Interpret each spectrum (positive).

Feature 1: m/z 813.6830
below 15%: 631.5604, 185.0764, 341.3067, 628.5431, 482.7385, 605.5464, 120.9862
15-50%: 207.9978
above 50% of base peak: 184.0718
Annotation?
Lipid: SM 42:2;O2 (C47H93N2O6P, [M+H]+). Elutes at 7.2 min.
Annotated peaks: 628.5431: C37H75NO4P+

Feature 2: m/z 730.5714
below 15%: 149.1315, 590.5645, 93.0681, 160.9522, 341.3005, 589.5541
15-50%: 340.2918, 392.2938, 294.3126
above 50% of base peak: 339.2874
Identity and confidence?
Composition C41H81NO7P+; not identified further. Class: Glycerophospholipids. Elutes at 7.4 min.
Annotated peaks: 149.1315: C11H17+ | 294.3126: C20H40N+ | 339.2874: C21H39O3+ | 589.5541: C39H73O3+ | 590.5645: C35H77NO3P+

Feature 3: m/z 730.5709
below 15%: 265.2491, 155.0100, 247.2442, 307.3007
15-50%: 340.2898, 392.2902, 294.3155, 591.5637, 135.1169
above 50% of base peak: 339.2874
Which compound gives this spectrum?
Composition C41H81NO7P+; not identified further. Class: Glycerophospholipids. Elutes at 8.0 min.
Annotated peaks: 135.1169: C10H15+ | 155.0100: C3H8O5P+ | 294.3155: C20H40N+ | 307.3007: C21H39O+ | 339.2874: C21H39O3+ | 392.2902: C20H43NO4P+

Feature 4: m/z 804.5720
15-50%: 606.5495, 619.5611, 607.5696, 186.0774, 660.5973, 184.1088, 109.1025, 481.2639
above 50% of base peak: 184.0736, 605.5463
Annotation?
Fragments are those of a phosphatidylserine. Mass fits PS 37:1, C43H82NO10P, as [M+H]+. Elutes at 8.1 min.
Annotated peaks: 184.1088: C6H19NO3P+ | 605.5463: C39H73O4+

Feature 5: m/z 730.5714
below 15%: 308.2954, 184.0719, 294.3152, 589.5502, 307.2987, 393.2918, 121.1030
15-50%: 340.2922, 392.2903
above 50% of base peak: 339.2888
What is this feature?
Composition C41H81NO7P+; not identified further. Elutes at 8.5 min.
Annotated peaks: 294.3152: C20H40N+ | 307.2987: C21H39O+ | 308.2954: C20H38NO+ | 339.2888: C21H39O3+ | 589.5502: C39H73O3+

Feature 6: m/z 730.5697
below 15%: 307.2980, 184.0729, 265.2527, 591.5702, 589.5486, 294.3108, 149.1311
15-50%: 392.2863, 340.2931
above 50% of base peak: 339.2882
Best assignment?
Composition C41H81NO7P+; not identified further. Class: Glycerophospholipids. Elutes at 9.0 min.
Annotated peaks: 149.1311: C11H17+ | 265.2527: C18H33O+ | 307.2980: C21H39O+ | 339.2882: C21H39O3+ | 591.5702: C39H75O3+

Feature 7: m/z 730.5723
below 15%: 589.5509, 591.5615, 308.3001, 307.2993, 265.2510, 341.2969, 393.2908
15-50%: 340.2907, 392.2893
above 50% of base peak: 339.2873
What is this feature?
Composition C41H81NO7P+; not identified further. Elutes at 9.1 min.
Annotated peaks: 265.2510: C18H33O+ | 307.2993: C21H39O+ | 339.2873: C21H39O3+ | 392.2893: C20H43NO4P+ | 589.5509: C39H73O3+

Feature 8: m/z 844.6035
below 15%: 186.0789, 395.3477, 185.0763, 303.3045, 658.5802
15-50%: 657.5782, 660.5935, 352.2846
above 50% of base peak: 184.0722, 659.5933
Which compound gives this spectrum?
[M+H]+ of PS 40:2, C46H86NO10P (rule-based lipid annotation). Elutes at 9.3 min.
Annotated peaks: 303.3045: C22H39+ | 352.2846: C21H38NO3+ | 395.3477: C25H47O3+ | 657.5782: C43H77O4+ | 659.5933: C43H79O4+ | 660.5935: C42H78NO4+

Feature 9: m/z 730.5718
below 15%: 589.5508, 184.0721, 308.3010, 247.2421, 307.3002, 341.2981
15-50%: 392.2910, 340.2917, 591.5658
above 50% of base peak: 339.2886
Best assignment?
Composition C41H81NO7P+; not identified further. Class: Glycerophospholipids. Elutes at 9.6 min.
Annotated peaks: 247.2421: C18H31+ | 307.3002: C21H39O+ | 339.2886: C21H39O3+ | 589.5508: C39H73O3+

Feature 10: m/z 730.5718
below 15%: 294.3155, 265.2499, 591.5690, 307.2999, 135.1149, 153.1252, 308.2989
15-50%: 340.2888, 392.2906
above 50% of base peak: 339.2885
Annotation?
Composition C41H81NO7P+; not identified further. Class: Glycerophospholipids. Elutes at 9.6 min.
Annotated peaks: 265.2499: C18H33O+ | 294.3155: C20H40N+ | 307.2999: C21H39O+ | 339.2885: C21H39O3+ | 591.5690: C39H75O3+

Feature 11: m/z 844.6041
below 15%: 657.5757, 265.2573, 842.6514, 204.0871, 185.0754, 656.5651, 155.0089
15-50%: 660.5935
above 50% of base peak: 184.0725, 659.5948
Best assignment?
Lipid: PS 40:2 (C46H86NO10P, [M+H]+). Elutes at 9.8 min.
Annotated peaks: 155.0089: C3H8O5P+ | 204.0871: C8H14NO5+ | 659.5948: C43H79O4+ | 660.5935: C42H78NO4+

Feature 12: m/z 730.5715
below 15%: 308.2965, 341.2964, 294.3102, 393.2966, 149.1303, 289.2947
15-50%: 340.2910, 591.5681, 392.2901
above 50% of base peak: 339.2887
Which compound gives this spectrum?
Composition C41H81NO7P+; not identified further. Class: Glycerophospholipids. Elutes at 10.1 min.
Annotated peaks: 308.2965: C20H38NO+ | 339.2887: C21H39O3+ | 392.2901: C20H43NO4P+ | 393.2966: C24H41O4+ | 591.5681: C39H75O3+

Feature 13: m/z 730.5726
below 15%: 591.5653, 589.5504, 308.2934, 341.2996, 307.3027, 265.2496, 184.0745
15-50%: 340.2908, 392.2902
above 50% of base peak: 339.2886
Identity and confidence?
Composition C41H81NO7P+; not identified further. Class: Glycerophospholipids. Elutes at 10.1 min.
Annotated peaks: 265.2496: C18H33O+ | 308.2934: C20H38NO+ | 339.2886: C21H39O3+ | 392.2902: C20H43NO4P+ | 589.5504: C39H73O3+

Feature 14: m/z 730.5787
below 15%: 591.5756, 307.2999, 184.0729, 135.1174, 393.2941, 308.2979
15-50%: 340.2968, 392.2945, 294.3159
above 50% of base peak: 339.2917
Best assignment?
Best ion formula, uncertain: C41H81NO7P+. Class: Glycerophospholipids. Elutes at 10.7 min.
Annotated peaks: 135.1174: C10H15+ | 294.3159: C20H40N+ | 307.2999: C21H39O+

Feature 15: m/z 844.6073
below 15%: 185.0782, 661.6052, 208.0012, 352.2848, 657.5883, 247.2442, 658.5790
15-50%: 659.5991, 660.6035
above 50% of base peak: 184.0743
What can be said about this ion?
Level 3: PS 40:2 | C46H86NO10P | [M+H]+. Elutes at 10.9 min.
Annotated peaks: 352.2848: C21H38NO3+ | 659.5991: C43H79O4+ | 660.6035: C39H83NO4P+

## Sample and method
Species: Homo sapiens
Mass spectrometer: maXis
This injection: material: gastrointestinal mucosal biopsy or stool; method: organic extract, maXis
Project: Human dataset
Accession: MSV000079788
